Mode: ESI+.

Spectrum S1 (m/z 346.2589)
MZ=55.0548 | rel=12.9 | id=C4H7+
MZ=57.0340 | rel=10.5 | id=C3H5O+
MZ=59.0496 | rel=11.3 | id=C3H7O+
MZ=69.0703 | rel=18.1 | id=C5H9+
MZ=71.0495 | rel=13.7 | id=C4H7O+
MZ=79.0545 | rel=14.4 | id=C6H7+
MZ=80.9481 | rel=12.7
MZ=81.0702 | rel=16.9 | id=C6H9+
MZ=83.0857 | rel=14.5 | id=C6H11+
MZ=85.0649 | rel=12.8 | id=C5H9O+
MZ=93.0700 | rel=17.7 | id=C7H9+
MZ=95.0856 | rel=52.3 | id=C7H11+
MZ=97.0650 | rel=100.0 | id=C6H9O+
MZ=99.0442 | rel=60.2 | id=C5H7O2+
MZ=99.0806 | rel=39.5 | id=C6H11O+
MZ=101.0599 | rel=38.4 | id=C5H9O2+
MZ=107.0857 | rel=21.7 | id=C8H11+
MZ=109.0650 | rel=16.6 | id=C7H9O+
MZ=109.1014 | rel=37.1 | id=C8H13+
MZ=111.0807 | rel=26.7 | id=C7H11O+
MZ=113.0600 | rel=36.3 | id=C6H9O2+
MZ=113.0962 | rel=12.8 | id=C7H13O+
MZ=115.0756 | rel=22.5 | id=C6H11O2+
MZ=121.1015 | rel=37.7
MZ=123.0808 | rel=49.7
MZ=123.1172 | rel=23.3 | id=C9H15+
MZ=125.0601 | rel=12.6 | id=C7H9O2+
MZ=125.0965 | rel=13.0 | id=C8H13O+
MZ=127.0757 | rel=16.4 | id=C7H11O2+
MZ=135.1173 | rel=11.8 | id=C10H15+
MZ=137.0966 | rel=21.9 | id=C9H13O+
MZ=139.1122 | rel=15.7 | id=C9H15O+
MZ=153.0913 | rel=12.9 | id=C9H13O2+
MZ=169.0862 | rel=11.6 | id=C9H13O3+
MZ=277.2161 | rel=11.8
MZ=295.2272 | rel=27.7
Result: Composition C18H36NO5+; not identified further. Estimated probability 0.94. It comes off at 4.1 min.

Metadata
Organism: Mus musculus
MS platform: Q Exactive
Treatment: mono-colonized with Bacteroides massiliensis
Material: feces
Study: Mono-Colonized GF Reporter Mice
Tags: Germ-free, Mouse
